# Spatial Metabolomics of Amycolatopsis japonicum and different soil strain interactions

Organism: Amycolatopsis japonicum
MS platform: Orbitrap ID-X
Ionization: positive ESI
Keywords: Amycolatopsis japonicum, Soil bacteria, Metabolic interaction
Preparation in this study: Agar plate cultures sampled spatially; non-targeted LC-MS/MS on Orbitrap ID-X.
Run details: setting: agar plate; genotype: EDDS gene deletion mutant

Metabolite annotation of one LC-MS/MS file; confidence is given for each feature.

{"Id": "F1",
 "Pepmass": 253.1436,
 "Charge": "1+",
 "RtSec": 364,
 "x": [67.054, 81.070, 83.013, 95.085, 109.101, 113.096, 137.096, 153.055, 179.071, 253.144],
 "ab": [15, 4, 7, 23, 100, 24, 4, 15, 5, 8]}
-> Likely formula C14H20O4 ([M+H]+, ion C14H21O4+).
Structure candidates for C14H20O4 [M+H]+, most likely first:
  4-hydroxy-3-methyl-6-[(5R)-5-methyl-6-oxoheptyl]pyran-2-one, CC(=O)C(C)CCCCc1cc(O)c(C)c(=O)o1 (44%)
  not listed (56%)

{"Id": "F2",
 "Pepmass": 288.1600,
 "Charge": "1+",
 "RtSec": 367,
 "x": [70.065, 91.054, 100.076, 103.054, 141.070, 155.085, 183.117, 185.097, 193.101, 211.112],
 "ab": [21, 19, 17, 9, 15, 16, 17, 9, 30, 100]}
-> Fragment formulas: 211.112 C15H15O+, 193.101 C15H13+, 183.117 C14H15+, 100.076 C5H10NO+, 91.054 C7H7+, 70.065 C4H8N+. Composition C17H22NO3+; not identified further.

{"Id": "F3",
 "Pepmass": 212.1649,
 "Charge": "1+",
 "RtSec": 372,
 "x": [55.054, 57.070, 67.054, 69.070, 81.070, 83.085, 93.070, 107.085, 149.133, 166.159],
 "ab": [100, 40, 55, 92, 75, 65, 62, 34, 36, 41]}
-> Fragments: 81.070 C6H9+, 69.070 C5H9+, 55.054 C4H7+. Composition C12H22NO2+; not identified further.
Structure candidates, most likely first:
  12-amino-12-oxododecanoic acid, NC(=O)CCCCCCCCCCC(=O)O as [M+H-H2O]+ (in silico) (6%)
  azacyclotridecane-2,13-dione, O=C1CCCCCCCCCCC(=O)N1 as [M+H]+ (6%)
  not listed (88%)

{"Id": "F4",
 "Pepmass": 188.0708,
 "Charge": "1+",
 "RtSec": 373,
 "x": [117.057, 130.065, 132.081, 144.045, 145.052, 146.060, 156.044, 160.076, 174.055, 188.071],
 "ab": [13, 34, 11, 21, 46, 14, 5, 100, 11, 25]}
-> Peaks explained: 160.076 C10H10NO+, 130.065 C9H8N+. Composition C11H10NO2+; not identified further.

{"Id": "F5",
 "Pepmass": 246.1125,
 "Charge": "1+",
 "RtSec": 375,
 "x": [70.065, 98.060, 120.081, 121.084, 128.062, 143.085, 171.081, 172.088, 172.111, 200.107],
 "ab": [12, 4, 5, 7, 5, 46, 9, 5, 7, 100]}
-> Main product ions: 200.107 C13H14NO+, 143.085 C11H11+. Composition C14H16NO3+; not identified further.
